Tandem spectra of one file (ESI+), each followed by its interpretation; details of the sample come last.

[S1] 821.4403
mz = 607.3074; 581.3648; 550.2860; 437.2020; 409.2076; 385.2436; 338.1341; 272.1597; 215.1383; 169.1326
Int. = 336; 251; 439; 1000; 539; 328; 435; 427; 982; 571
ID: C38H61N8O12+; most likely C38H60N8O12 as [M+H]+. No structure assigned. Class: Polypeptides. Confidence 0.93. Elutes at 4.4 min.
Candidates for C38H60N8O12 [M+H]+, with the chance of each: CC(C)CC(NC(=O)C(NC(=O)C1CCCN1C(=O)C(CCC(=O)O)NC(=O)C1CCC(=O)N1)C(C)C)C(=O)NCC(=O)N1CCCC1C(=O)NC(C(=O)O)C(C)C (in silico) 20% | not listed 80%
Fragment ions: 215.1383: C10H19N2O3+ | 169.1326: C9H17N2O+

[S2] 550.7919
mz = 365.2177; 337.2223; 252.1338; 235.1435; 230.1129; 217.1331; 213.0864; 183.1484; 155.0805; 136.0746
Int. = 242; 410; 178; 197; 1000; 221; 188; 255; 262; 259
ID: Unassigned. Elutes at 4.6 min.

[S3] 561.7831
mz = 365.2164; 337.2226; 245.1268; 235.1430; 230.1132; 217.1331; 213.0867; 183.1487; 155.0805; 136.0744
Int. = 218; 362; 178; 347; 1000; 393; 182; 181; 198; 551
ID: No confident match or formula. Elutes at 4.7 min.

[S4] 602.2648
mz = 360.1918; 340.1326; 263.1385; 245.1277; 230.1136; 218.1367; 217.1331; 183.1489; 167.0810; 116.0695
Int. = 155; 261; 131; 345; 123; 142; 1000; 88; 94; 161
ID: C29H40N5O7S+; most likely C29H39N5O7S as [M+H]+. No structure assigned. Confidence 0.95. Elutes at 4.8 min.
Candidates for C29H39N5O7S [M+H]+, with the chance of each: CSCCC(NC(=O)C1CCC(=O)N1)C(=O)N1CCCC1C(=O)NC(Cc1ccccc1)C(=O)N1CCCC1C(=O)O (in silico) 22% | not listed 78%
Fragment ions: 263.1385: C14H19N2O3+ | 245.1277: C14H17N2O2+ | 217.1331: C13H17N2O+ | 183.1489: C10H19N2O+ | 167.0810: C8H11N2O2+ | 116.0695: C5H10NO2+

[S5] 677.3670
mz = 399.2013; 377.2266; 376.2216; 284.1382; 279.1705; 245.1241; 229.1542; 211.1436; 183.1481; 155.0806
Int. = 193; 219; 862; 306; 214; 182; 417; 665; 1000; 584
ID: C36H49N6O7+; most likely C36H48N6O7 as [M+H]+. No structure assigned. Class: Polypeptides. Confidence 0.93. Elutes at 5.2 min.
Candidates for C36H48N6O7 [M+H]+, with the chance of each: CC(C)CC(NC(=O)C1CCCN1C(=O)C(Cc1ccccc1)NC(=O)C1CCCN1C(=O)CN)C(=O)NC(Cc1ccccc1)C(=O)O (in silico) 7% | CCC(C)C(NC(=O)C1CCCN1C(=O)C(Cc1ccccc1)NC(=O)C1CCCN1C(=O)CN)C(=O)NC(Cc1ccccc1)C(=O)O (in silico) 4% | not listed 89%
Fragment ions: 376.2216: C20H30N3O4+ | 284.1382: C16H18N3O2+ | 245.1241: C9H17N4O4+ | 229.1542: C11H21N2O3+ | 211.1436: C11H19N2O2+ | 183.1481: C10H19N2O+ | 155.0806: C7H11N2O2+

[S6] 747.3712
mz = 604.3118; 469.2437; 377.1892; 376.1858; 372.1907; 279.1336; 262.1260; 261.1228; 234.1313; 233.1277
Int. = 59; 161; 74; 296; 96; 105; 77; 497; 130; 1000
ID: C39H51N6O9+; most likely C39H50N6O9 as [M+H]+. No structure assigned. Confidence 0.96. Elutes at 5.3 min.
Fragment ions: 261.1228: C14H17N2O3+ | 233.1277: C13H17N2O2+

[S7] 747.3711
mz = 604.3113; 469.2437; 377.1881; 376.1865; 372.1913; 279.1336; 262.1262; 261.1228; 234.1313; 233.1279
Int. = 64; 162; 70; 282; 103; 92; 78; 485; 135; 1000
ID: C39H51N6O9+; most likely C39H50N6O9 as [M+H]+. No structure assigned. Class: Polypeptides. Confidence 0.96. Elutes at 5.3 min.
Fragment ions: 261.1228: C14H17N2O3+ | 233.1279: C13H17N2O2+

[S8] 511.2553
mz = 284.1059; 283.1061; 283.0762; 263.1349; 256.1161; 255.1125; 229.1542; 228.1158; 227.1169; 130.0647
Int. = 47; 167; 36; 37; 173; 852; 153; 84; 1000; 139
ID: C27H35N4O6+; most likely C27H34N4O6 as [M+H]+. No structure assigned. Confidence 0.92. Elutes at 5.5 min.
Fragment ions: 283.1061: C16H15N2O3+ | 255.1125: C15H15N2O2+ | 229.1542: C11H21N2O3+ | 227.1169: C14H15N2O+ | 130.0647: C9H8N+

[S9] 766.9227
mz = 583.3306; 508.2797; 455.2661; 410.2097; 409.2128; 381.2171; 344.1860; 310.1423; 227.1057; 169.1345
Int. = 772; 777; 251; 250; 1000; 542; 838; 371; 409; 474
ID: Unassigned. Elutes at 5.8 min.

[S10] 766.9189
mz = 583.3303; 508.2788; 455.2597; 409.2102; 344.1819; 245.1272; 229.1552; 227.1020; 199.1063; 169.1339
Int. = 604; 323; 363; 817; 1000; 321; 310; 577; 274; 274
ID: Unknown. Elutes at 5.9 min.

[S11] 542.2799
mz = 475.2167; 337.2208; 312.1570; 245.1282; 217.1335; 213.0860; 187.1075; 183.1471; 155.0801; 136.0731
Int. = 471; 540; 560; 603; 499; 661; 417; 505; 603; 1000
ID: Unassigned. Elutes at 5.9 min.

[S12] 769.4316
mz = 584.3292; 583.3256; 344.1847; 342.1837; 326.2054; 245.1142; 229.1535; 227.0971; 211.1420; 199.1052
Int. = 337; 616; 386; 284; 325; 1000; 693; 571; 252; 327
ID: Unassigned. Elutes at 5.9 min.

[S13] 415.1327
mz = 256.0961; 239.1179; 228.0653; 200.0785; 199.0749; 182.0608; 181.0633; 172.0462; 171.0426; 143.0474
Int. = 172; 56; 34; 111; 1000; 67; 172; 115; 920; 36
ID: Level 2: nafcillin | C21H22N2O5S | [M+H]+ | CCOc1ccc2ccccc2c1C(=O)NC1C(=O)N2C1SC(C)(C)C2C(=O)O Isomers are not excluded. Elutes at 6.0 min.
Fragment ions: 256.0961: C15H14NO3+ (C6H9NO2S lost) | 239.1179: C15H15N2O+ (C6H8O4S lost) | 143.0474: C10H7O+

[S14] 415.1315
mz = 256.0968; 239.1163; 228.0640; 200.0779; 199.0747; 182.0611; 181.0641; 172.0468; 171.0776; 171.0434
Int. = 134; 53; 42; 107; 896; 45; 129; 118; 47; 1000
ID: [M+H]+, C21H22N2O5S, CCOc1ccc2ccccc2c1C(=O)NC1C(=O)N2C1SC(C)(C)C2C(=O)O, nafcillin [level 2] Regioisomers cannot be ruled out by MS2. Elutes at 6.1 min.
Fragment ions: 239.1163: C15H15N2O+ (C6H8O4S lost) | 182.0611: C9H12NOS+

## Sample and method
Sample origin: Staphylococcus aureus
Acquired on: impact
Time: 2.0 h
Strain: LAC
Method: positive polarity, MS2
Medium: CA-MHB
Dataset: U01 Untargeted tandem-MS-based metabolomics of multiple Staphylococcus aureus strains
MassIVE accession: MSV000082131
